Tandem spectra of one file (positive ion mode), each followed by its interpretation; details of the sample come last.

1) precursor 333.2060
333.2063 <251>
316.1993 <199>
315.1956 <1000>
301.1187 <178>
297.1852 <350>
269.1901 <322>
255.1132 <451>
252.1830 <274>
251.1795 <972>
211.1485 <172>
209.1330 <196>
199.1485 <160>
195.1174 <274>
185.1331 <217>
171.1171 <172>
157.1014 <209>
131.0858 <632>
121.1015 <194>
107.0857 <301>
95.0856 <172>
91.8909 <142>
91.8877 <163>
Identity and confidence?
Fragments: 315.1956 C20H27O3+, 251.1795 C19H23+. Ion formula C20H29O4+; adduct and structure open. Estimated probability 1.00. Eluted at 3.2 min.

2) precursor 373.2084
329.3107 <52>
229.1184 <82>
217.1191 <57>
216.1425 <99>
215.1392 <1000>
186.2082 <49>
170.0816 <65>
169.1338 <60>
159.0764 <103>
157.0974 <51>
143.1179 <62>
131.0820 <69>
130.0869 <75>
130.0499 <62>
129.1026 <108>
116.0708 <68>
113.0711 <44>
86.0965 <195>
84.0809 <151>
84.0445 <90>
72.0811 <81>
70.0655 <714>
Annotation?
Main product ions: 215.1392 C10H19N2O3+, 86.0965 C5H12N+, 70.0655 C4H8N+. Ion C16H29N4O6+, likely [M+H]+ of C16H28N4O6; structure open. Class: Polypeptides. Estimated probability 0.98. Eluted at 0.6 min.
Chance of each structure for C16H28N4O6 [M+H]+: CC(NC(=O)C(N)CO)C(=O)N1CCCC1C(=O)NC(C(=O)O)C(C)C (in silico), p=6% | CC(N)C(=O)NC(CO)C(=O)N1CCCC1C(=O)NC(C(=O)O)C(C)C (in silico), p=6% | other, p=88%

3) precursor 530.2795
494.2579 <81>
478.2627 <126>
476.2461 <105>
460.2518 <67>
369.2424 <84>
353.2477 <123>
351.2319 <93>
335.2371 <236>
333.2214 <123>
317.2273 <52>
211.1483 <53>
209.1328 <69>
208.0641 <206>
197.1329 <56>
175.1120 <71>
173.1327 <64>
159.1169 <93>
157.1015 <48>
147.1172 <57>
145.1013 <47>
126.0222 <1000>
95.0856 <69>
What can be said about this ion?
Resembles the [M+H]+ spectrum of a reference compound (CC(CCC(=O)NCCS(=O)(=O)O)C1CCC2C3C=CC4CC(=O)CCC4(C)C3CC(O)C12C, m/z 496.2727); the precursor differs by +H2O2. (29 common, 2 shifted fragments) Ion C26H44NO8S+, neutral C26H43NO8S. The link is tentative. Eluted at 3.2 min.

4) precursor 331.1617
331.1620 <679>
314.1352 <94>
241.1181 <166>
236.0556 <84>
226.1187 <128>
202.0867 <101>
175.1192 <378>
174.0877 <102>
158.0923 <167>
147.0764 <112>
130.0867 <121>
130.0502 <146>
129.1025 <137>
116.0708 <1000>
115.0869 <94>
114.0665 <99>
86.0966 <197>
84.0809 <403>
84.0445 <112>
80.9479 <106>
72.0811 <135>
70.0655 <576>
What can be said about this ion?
Fragments: 116.0708 C5H10NO2+, 84.0809 C5H10N+, 70.0655 C4H8N+. Ion C13H23N4O6+, likely [M+H]+ of C13H22N4O6; structure open. Estimated probability 0.89. Eluted at 0.3 min.

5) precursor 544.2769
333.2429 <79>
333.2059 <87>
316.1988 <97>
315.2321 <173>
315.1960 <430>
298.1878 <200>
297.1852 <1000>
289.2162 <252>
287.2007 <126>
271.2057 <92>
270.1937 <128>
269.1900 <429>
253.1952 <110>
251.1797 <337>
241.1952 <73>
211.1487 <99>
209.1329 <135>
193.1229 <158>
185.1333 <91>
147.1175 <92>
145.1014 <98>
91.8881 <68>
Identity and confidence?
Main product ions: 315.1960 C20H27O3+, 297.1852 C20H25O2+. Ion C26H42NO11+, likely [M+NH4]+ of C26H38O11; structure open. Estimated probability 0.90. Eluted at 3.1 min.

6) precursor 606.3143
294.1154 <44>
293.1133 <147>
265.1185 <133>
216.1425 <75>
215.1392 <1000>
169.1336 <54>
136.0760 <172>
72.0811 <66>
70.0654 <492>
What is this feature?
Peaks explained: 215.1392 C10H19N2O3+, 136.0760 C8H10NO+, 70.0654 C4H8N+. Ion C29H44N5O9+, likely [M+H]+ of C29H43N5O9; structure open. Class: Polypeptides. Estimated probability 0.95. Eluted at 2.7 min.
Chance of each structure for C29H43N5O9 [M+H]+: CC(C)C(NC(=O)C1CCCN1C(=O)C(NC(=O)C(CCC(=O)O)NC(=O)C(N)Cc1ccc(O)cc1)C(C)C)C(=O)O (in silico), p=20% | other, p=80%

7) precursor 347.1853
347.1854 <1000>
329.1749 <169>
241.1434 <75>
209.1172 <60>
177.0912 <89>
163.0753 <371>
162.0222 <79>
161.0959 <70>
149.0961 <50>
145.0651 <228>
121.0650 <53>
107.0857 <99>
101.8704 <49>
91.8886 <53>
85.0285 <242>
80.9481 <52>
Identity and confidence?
Peaks explained: 329.1749 C20H25O4+, 163.0753 C10H11O2+, 145.0651 C10H9O+, 85.0285 C4H5O2+. Ion formula C20H27O5+; adduct and structure open. Estimated probability 0.98. Eluted at 2.8 min.

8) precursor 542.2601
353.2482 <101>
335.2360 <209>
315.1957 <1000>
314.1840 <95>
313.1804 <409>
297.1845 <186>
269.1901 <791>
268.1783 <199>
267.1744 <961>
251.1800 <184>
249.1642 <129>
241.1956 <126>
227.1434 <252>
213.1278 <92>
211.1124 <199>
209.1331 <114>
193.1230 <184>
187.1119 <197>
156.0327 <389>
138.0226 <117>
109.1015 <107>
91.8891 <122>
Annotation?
Fragment formulas: 335.2360 C24H31O+, 315.1957 C20H27O3+, 313.1804 C20H25O3+, 269.1901 C19H25O+, 267.1744 C19H23O+, 227.1434 C16H19O+. Ion C26H40NO11+, likely [M+NH4]+ of C26H36O11; structure open. Estimated probability 0.94. Eluted at 3.3 min.

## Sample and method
Source: Mus musculus
MS platform: Q Exactive
Preparation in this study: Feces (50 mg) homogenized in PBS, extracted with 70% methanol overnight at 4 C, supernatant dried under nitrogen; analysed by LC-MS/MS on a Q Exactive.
Material: feces
Treatment: mono-colonized with Enterococcus faecium
Title: Mono-Colonized GF Reporter Mice
Repository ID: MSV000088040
